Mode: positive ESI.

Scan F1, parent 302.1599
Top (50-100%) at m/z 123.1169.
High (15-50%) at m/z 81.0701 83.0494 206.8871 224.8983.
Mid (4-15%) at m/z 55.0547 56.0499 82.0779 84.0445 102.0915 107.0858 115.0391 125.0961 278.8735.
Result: Composition C14H24NO6+; not identified further. Elutes at 5.6 min.
Peak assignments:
- 55.0547 C4H7+
- 56.0499 C3H6N+
- 81.0701 C6H9+
- 83.0494 C5H7O+
- 84.0445 C4H6NO+
- 102.0915 C5H12NO+
- 107.0858 C8H11+
- 115.0391 C5H7O3+
- 123.1169 C9H15+
- 125.0961 C8H13O+

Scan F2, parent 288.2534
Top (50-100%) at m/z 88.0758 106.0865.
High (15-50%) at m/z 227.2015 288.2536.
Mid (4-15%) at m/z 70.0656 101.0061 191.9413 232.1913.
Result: Lauryl diethanolamide, CCCCCCCCCCCC(=O)N(CCO)CCO or a close isomer (C16H33NO3, [M+H]+). Class: Fatty Acyls. Elutes at 5.6 min.
Chance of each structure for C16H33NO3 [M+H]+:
- 16% Lauryl diethanolamide, CCCCCCCCCCCC(=O)N(CCO)CCO
- 84% something else
Peak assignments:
- 70.0656 C4H8N+
- 88.0758 C4H10NO+
- 106.0865 C4H12NO2+
- 227.2015 C14H27O2+ (C2H7NO lost)
- 232.1913 C12H26NO3+ (C4H8 lost)
- 288.2536 precursor

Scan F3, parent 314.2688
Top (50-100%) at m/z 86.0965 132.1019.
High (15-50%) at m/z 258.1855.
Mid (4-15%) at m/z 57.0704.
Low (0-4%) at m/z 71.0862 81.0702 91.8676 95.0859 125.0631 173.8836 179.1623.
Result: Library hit: CCCCCCCCCCCC(=O)NC(CC(C)C)C(=O)O; C18H35NO3; [M+H]+. Branching and double-bond position are not determined by this spectrum. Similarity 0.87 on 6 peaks. Elutes at 6.8 min.
Peak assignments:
- 57.0704 C4H9+
- 71.0862 C5H11+
- 81.0702 C6H9+
- 86.0965 C5H12N+
- 95.0859 C7H11+
- 132.1019 C6H14NO2+

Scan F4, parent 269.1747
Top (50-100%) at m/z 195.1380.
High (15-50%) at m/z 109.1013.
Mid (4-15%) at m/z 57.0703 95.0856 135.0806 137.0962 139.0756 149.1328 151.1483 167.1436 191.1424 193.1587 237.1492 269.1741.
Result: C15H25O4+; most likely C15H24O4 as [M+H]+. No structure assigned. Elutes at 5.6 min.
Peak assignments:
- 57.0703 C4H9+
- 95.0856 C7H11+
- 109.1013 C8H13+
- 135.0806 C9H11O+
- 137.0962 C9H13O+
- 139.0756 C8H11O2+
- 149.1328 C11H17+
- 151.1483 C11H19+
- 167.1436 C11H19O+
- 191.1424 C13H19O+ (C2H6O3 lost)
- 193.1587 C13H21O+ (C2H4O3 lost)
- 195.1380 C12H19O2+ (C3H6O2 lost)
- 237.1492 C14H21O3+ (CH4O lost)
- 269.1741 precursor

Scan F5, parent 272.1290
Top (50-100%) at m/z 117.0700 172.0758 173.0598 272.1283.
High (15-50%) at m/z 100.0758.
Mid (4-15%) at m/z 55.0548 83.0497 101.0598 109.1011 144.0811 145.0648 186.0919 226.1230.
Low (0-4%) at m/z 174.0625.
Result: Ion formula probably C16H18NO3+. Elutes at 4.4 min.
Peak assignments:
- 55.0548 C4H7+
- 83.0497 C5H7O+
- 100.0758 C5H10NO+
- 101.0598 C5H9O2+
- 109.1011 C8H13+
- 117.0700 C9H9+
- 144.0811 C10H10N+
- 145.0648 C10H9O+
- 172.0758 C11H10NO+
- 173.0598 C11H9O2+ (C5H9NO lost)
- 186.0919 C12H12NO+ (C4H6O2 lost)
- 226.1230 C15H16NO+ (CH2O2 lost)
- 272.1283 precursor

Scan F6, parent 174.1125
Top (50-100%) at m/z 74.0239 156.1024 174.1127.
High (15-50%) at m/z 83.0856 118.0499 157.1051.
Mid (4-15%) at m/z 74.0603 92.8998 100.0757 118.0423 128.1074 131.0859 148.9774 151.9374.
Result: C8H16NO3+; most likely C8H15NO3 as [M+H]+. No structure assigned. Elutes at 6.5 min.
Peak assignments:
- 74.0239 C2H4NO2+
- 74.0603 C3H8NO+
- 83.0856 C6H11+ (C2H5NO3 lost)
- 100.0757 C5H10NO+ (C3H6O2 lost)
- 118.0499 C4H8NO3+ (C4H8 lost)
- 128.1074 C7H14NO+ (CH2O2 lost)
- 156.1024 C8H14NO2+ (H2O lost)
- 174.1127 precursor

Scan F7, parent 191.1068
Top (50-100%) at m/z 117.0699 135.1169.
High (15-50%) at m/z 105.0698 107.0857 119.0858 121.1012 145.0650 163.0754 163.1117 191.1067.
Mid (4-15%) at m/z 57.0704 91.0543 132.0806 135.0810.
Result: Composition C12H15O2+; not identified further. Elutes at 5.3 min.
Peak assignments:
- 57.0704 C4H9+
- 91.0543 C7H7+
- 105.0698 C8H9+ (C4H6O2 lost)
- 107.0857 C8H11+ (C4H4O2 lost)
- 117.0699 C9H9+ (C3H6O2 lost)
- 119.0858 C9H11+ (C3H4O2 lost)
- 121.1012 C9H13+ (C3H2O2 lost)
- 135.0810 C9H11O+ (C3H4O lost)
- 135.1169 C10H15+ (C2O2 lost)
- 145.0650 C10H9O+ (C2H6O lost)
- 163.0754 C10H11O2+ (C2H4 lost)
- 163.1117 C11H15O+ (CO lost)
- 191.1067 precursor

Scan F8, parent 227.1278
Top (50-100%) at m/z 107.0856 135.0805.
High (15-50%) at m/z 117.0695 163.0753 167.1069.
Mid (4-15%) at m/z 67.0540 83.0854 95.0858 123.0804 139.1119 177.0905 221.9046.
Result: Composition C12H19O4+; not identified further. Elutes at 5.3 min.
Peak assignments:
- 67.0540 C5H7+
- 83.0854 C6H11+
- 95.0858 C7H11+
- 107.0856 C8H11+
- 117.0695 C9H9+
- 123.0804 C8H11O+
- 135.0805 C9H11O+ (C3H8O3 lost)
- 139.1119 C9H15O+ (C3H4O3 lost)
- 163.0753 C10H11O2+ (C2H8O2 lost)
- 167.1069 C10H15O2+ (C2H4O2 lost)
- 177.0905 C11H13O2+ (CH6O2 lost)

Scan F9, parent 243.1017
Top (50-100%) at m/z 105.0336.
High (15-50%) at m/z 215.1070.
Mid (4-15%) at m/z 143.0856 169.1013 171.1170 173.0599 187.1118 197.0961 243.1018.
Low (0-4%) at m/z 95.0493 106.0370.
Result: Composition C15H15O3+; not identified further. Elutes at 5.4 min.
Peak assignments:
- 105.0336 C7H5O+
- 143.0856 C11H11+
- 169.1013 C13H13+ (C2H2O3 lost)
- 171.1170 C13H15+ (C2O3 lost)
- 173.0599 C11H9O2+ (C4H6O lost)
- 187.1118 C13H15O+ (C2O2 lost)
- 197.0961 C14H13O+ (CH2O2 lost)
- 215.1070 C14H15O2+ (CO lost)
- 243.1018 precursor

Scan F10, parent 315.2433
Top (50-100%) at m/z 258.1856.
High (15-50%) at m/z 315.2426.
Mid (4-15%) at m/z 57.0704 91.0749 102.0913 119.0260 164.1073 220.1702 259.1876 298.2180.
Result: Ion formula probably C20H31N2O+. Elutes at 6.1 min.
Peak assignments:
- 57.0704 C4H9+
- 102.0913 C5H12NO+
- 164.1073 C10H14NO+
- 220.1702 C14H22NO+ (C6H9N lost)
- 258.1856 C17H24NO+ (C3H7N lost)
- 315.2426 precursor

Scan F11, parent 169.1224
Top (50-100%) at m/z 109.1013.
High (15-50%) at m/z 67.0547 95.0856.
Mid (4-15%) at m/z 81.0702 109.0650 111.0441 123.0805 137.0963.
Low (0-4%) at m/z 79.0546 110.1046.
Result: Composition C10H17O2+; not identified further. Elutes at 4.9 min.
Peak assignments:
- 67.0547 C5H7+
- 81.0702 C6H9+ (C4H8O2 lost)
- 95.0856 C7H11+ (C3H6O2 lost)
- 109.0650 C7H9O+ (C3H8O lost)
- 109.1013 C8H13+ (C2H4O2 lost)
- 111.0441 C6H7O2+ (C4H10 lost)
- 123.0805 C8H11O+ (C2H6O lost)
- 137.0963 C9H13O+ (CH4O lost)

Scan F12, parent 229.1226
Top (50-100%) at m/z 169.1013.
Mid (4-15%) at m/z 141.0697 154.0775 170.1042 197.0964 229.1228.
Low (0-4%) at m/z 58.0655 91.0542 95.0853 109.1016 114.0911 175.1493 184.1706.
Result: Composition C15H17O2+; not identified further. Elutes at 5.4 min.
Peak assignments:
- 141.0697 C11H9+ (C4H8O2 lost)
- 154.0775 C12H10+•
- 169.1013 C13H13+ (C2H4O2 lost)
- 197.0964 C14H13O+ (CH4O lost)
- 229.1228 precursor

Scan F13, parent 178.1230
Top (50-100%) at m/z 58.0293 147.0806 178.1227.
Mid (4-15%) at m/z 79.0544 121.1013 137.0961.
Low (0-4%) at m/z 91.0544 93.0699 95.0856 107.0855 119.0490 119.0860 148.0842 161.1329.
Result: C11H16NO+; most likely C11H15NO as [M+H]+. No structure assigned. Elutes at 4.2 min.
Chance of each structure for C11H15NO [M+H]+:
- 10% N-methyl-4-propylbenzamide, CCCc1ccc(C(=O)NC)cc1
- 4% N-methyl-4-propan-2-ylbenzamide, CNC(=O)c1ccc(C(C)C)cc1
- 86% something else
Peak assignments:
- 58.0293 C2H4NO+
- 79.0544 C6H7+ (C5H9NO lost)
- 91.0544 C7H7+ (C4H9NO lost)
- 93.0699 C7H9+ (C4H7NO lost)
- 95.0856 C7H11+ (C4H5NO lost)
- 119.0490 C8H7O+ (C3H9N lost)
- 119.0860 C9H11+ (C2H5NO lost)
- 121.1013 C9H13+ (C2H3NO lost)
- 137.0961 C9H13O+ (C2H3N lost)
- 147.0806 C10H11O+ (CH5N lost)
- 178.1227 precursor

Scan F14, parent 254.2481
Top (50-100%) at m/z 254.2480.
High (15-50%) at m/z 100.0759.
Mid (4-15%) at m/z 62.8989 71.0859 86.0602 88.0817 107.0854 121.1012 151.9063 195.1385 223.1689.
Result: Composition C16H32NO+; not identified further. Elutes at 5.2 min.
Peak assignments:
- 71.0859 C5H11+
- 86.0602 C4H8NO+
- 100.0759 C5H10NO+
- 107.0854 C8H11+
- 121.1012 C9H13+
- 254.2480 precursor

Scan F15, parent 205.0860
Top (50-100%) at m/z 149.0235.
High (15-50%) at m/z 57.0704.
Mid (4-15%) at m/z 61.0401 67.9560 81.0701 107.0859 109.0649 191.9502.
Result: Composition C12H13O3+; not identified further. Elutes at 6.7 min.
Peak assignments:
- 57.0704 C4H9+
- 81.0701 C6H9+
- 107.0859 C8H11+ (C4H2O3 lost)
- 109.0649 C7H9O+ (C5H4O2 lost)
- 149.0235 C8H5O3+ (C4H8 lost)

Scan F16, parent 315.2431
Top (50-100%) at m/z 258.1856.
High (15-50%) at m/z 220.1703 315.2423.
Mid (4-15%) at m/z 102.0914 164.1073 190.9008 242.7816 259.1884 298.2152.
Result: Ion formula probably C20H31N2O+. Elutes at 5.6 min.
Peak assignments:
- 102.0914 C5H12NO+
- 164.1073 C10H14NO+
- 220.1703 C14H22NO+ (C6H9N lost)
- 258.1856 C17H24NO+ (C3H7N lost)
- 315.2423 precursor

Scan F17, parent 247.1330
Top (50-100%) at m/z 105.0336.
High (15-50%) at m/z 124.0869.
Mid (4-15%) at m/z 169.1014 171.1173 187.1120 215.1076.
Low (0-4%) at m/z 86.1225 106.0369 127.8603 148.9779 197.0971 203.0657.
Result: Composition C15H19O3+; not identified further. Elutes at 5.4 min.
Chance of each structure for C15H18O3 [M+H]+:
- 30% methyl 1-benzoylcyclohexane-1-carboxylate, COC(=O)C1(C(=O)c2ccccc2)CCCCC1
- 70% something else
Peak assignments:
- 105.0336 C7H5O+
- 169.1014 C13H13+ (C2H6O3 lost)
- 171.1173 C13H15+ (C2H4O3 lost)
- 187.1120 C13H15O+ (C2H4O2 lost)
- 215.1076 C14H15O2+ (CH4O lost)

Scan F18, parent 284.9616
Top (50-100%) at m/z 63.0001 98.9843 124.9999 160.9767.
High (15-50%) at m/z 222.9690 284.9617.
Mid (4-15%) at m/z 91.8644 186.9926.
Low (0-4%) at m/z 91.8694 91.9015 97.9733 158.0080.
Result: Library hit: Tris(2-chloroethyl) phosphate; C6H12Cl3O4P; [M+H]+; O=P(OCCCl)(OCCCl)OCCCl. Belongs to Organic acids and derivatives / Organic phosphoric acids and derivatives. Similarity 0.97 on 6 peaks. Elutes at 4.2 min.

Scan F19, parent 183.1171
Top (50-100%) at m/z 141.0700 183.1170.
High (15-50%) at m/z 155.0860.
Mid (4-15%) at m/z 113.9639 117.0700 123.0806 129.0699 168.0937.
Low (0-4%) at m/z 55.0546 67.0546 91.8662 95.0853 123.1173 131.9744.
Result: Composition C14H15+; not identified further. Elutes at 4.3 min.
Peak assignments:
- 55.0546 C4H7+
- 67.0546 C5H7+
- 95.0853 C7H11+ (C7H4 lost)
- 117.0700 C9H9+ (C5H6 lost)
- 129.0699 C10H9+ (C4H6 lost)
- 141.0700 C11H9+ (C3H6 lost)
- 155.0860 C12H11+ (C2H4 lost)
- 183.1170 precursor

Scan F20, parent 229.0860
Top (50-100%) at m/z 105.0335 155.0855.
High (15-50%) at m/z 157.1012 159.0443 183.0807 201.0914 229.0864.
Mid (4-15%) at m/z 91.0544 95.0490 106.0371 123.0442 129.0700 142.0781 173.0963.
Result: Composition C14H13O3+; not identified further. Elutes at 5.5 min.
Peak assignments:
- 91.0544 C7H7+
- 95.0490 C6H7O+
- 105.0335 C7H5O+
- 123.0442 C7H7O2+
- 129.0700 C10H9+
- 155.0855 C12H11+ (C2H2O3 lost)
- 157.1012 C12H13+ (C2O3 lost)
- 159.0443 C10H7O2+ (C4H6O lost)
- 173.0963 C12H13O+ (C2O2 lost)
- 183.0807 C13H11O+ (CH2O2 lost)
- 201.0914 C13H13O2+ (CO lost)
- 229.0864 precursor

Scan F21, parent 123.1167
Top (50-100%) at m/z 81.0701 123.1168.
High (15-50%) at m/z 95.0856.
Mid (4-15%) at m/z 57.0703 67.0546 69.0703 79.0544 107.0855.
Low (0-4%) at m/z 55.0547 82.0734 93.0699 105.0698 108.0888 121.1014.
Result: Composition C9H15+; not identified further. Elutes at 5.6 min.
Peak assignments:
- 57.0703 C4H9+ (C5H6 lost)
- 67.0546 C5H7+ (C4H8 lost)
- 69.0703 C5H9+ (C4H6 lost)
- 79.0544 C6H7+ (C3H8 lost)
- 81.0701 C6H9+ (C3H6 lost)
- 95.0856 C7H11+ (C2H4 lost)
- 107.0855 C8H11+ (CH4 lost)
- 123.1168 precursor

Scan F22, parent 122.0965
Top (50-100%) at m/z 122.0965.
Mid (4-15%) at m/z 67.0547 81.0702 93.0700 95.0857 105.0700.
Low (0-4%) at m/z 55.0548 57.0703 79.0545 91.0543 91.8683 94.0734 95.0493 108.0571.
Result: Composition C8H12N+; not identified further. Elutes at 4.6 min.
Peak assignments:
- 55.0548 C4H7+ (C4H5N lost)
- 57.0703 C4H9+ (C4H3N lost)
- 67.0547 C5H7+ (C3H5N lost)
- 79.0545 C6H7+ (C2H5N lost)
- 81.0702 C6H9+ (C2H3N lost)
- 91.0543 C7H7+ (CH5N lost)
- 93.0700 C7H9+ (CH3N lost)
- 95.0857 C7H11+ (HCN lost)
- 105.0700 C8H9+ (NH3 lost)
- 122.0965 precursor

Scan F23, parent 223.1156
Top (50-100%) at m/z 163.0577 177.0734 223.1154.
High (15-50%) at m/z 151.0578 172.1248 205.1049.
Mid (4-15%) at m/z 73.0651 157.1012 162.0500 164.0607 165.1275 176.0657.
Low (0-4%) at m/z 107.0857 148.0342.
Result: C13H19OS+; most likely C13H18OS as [M+H]+. No structure assigned. Class: Thiophenols. Elutes at 4.5 min.
Peak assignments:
- 73.0651 C4H9O+
- 151.0578 C9H11S+ (C4H8O lost)
- 157.1012 C12H13+ (CH6OS lost)
- 163.0577 C10H11S+ (C3H8O lost)
- 165.1275 C11H17O+ (C2H2S lost)
- 172.1248 C13H16+•
- 176.0657 C11H12S+•
- 177.0734 C11H13S+ (C2H6O lost)
- 205.1049 C13H17S+ (H2O lost)
- 223.1154 precursor

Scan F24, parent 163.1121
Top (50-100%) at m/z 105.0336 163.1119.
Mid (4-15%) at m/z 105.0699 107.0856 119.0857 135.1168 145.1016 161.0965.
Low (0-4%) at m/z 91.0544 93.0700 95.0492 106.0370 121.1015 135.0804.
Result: Composition C11H15O+; not identified further. Elutes at 4.3 min.
Peak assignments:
- 105.0336 C7H5O+ (C4H10 lost)
- 105.0699 C8H9+ (C3H6O lost)
- 107.0856 C8H11+ (C3H4O lost)
- 119.0857 C9H11+ (C2H4O lost)
- 135.1168 C10H15+ (CO lost)
- 145.1016 C11H13+ (H2O lost)
- 163.1119 precursor

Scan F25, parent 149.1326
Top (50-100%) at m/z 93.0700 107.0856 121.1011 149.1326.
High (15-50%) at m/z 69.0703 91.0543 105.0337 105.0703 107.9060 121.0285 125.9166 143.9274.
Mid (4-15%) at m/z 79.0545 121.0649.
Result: Composition C11H17+; not identified further. This ion alone may not settle the call. Elutes at 5.1 min.
Peak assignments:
- 69.0703 C5H9+ (C6H8 lost)
- 79.0545 C6H7+ (C5H10 lost)
- 91.0543 C7H7+ (C4H10 lost)
- 93.0700 C7H9+ (C4H8 lost)
- 105.0703 C8H9+ (C3H8 lost)
- 107.0856 C8H11+ (C3H6 lost)
- 121.1011 C9H13+ (C2H4 lost)
- 149.1326 precursor

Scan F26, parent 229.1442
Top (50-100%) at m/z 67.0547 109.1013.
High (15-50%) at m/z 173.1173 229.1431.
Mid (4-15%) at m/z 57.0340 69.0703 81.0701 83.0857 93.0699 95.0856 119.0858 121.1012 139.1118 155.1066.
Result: C12H21O4+; most likely C12H20O4 as [M+H]+. No structure assigned. Elutes at 4.3 min.
Peak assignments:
- 57.0340 C3H5O+
- 67.0547 C5H7+
- 69.0703 C5H9+
- 81.0701 C6H9+
- 83.0857 C6H11+
- 93.0699 C7H9+
- 95.0856 C7H11+
- 109.1013 C8H13+
- 119.0858 C9H11+
- 121.1012 C9H13+
- 139.1118 C9H15O+ (C3H6O3 lost)
- 155.1066 C9H15O2+ (C3H6O2 lost)
- 173.1173 C9H17O3+ (C3H4O lost)
- 229.1431 precursor

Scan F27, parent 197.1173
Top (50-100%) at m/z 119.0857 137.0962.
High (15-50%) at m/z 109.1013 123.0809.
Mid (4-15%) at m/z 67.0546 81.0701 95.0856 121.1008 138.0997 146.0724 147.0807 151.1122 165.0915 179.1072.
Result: Composition C11H17O3+; not identified further. Elutes at 5.0 min.
Peak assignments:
- 67.0546 C5H7+
- 81.0701 C6H9+
- 95.0856 C7H11+
- 109.1013 C8H13+ (C3H4O3 lost)
- 119.0857 C9H11+ (C2H6O3 lost)
- 121.1008 C9H13+ (C2H4O3 lost)
- 123.0809 C8H11O+ (C3H6O2 lost)
- 137.0962 C9H13O+ (C2H4O2 lost)
- 147.0807 C10H11O+ (CH6O2 lost)
- 151.1122 C10H15O+ (CH2O2 lost)
- 165.0915 C10H13O2+ (CH4O lost)
- 179.1072 C11H15O2+ (H2O lost)

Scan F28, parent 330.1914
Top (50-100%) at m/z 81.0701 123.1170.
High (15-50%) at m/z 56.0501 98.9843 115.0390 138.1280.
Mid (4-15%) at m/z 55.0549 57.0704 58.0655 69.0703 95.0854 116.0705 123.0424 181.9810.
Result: C16H28NO6+; most likely C16H27NO6 as [M+H]+. No structure assigned. Class: Fatty Acyls. Elutes at 5.2 min.
Peak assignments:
- 55.0549 C4H7+
- 56.0501 C3H6N+
- 57.0704 C4H9+
- 58.0655 C3H8N+
- 69.0703 C5H9+
- 81.0701 C6H9+
- 95.0854 C7H11+
- 115.0390 C5H7O3+
- 116.0705 C5H10NO2+
- 123.1170 C9H15+
- 138.1280 C9H16N+

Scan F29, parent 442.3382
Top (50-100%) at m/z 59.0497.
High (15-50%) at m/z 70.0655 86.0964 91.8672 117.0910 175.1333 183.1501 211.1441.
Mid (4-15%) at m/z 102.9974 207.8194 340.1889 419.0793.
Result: Composition C21H48NO8+; not identified further. Class: Organooxygen compounds. Elutes at 4.3 min.
Peak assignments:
- 59.0497 C3H7O+
- 117.0910 C6H13O2+
- 175.1333 C9H19O3+

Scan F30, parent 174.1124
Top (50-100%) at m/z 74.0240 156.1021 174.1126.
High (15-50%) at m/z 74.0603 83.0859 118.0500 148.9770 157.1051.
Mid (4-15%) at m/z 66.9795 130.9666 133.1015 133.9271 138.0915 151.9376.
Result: C8H16NO3+; most likely C8H15NO3 as [M+H]+. No structure assigned. Elutes at 5.9 min.
Peak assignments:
- 74.0240 C2H4NO2+
- 74.0603 C3H8NO+
- 83.0859 C6H11+ (C2H5NO3 lost)
- 118.0500 C4H8NO3+ (C4H8 lost)
- 138.0915 C8H12NO+ (2 H2O lost)
- 156.1021 C8H14NO2+ (H2O lost)
- 174.1126 precursor

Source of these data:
Source: Pseudomonas psychrophila
Acquired on: Q Exactive
Study design: Extracts of Pseudomonas psychrophila isolates from cheese were profiled by untargeted LC-MS/MS. Some cultures were grown with added iron (3 mM Fe), alongside blanks and standard mixes.
Preparation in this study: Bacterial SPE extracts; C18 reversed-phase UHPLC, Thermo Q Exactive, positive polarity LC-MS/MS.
Method: C18 RP, positive, Q Exactive
Dose: 3 mM
Treatment: 3 mM iron added
Dataset: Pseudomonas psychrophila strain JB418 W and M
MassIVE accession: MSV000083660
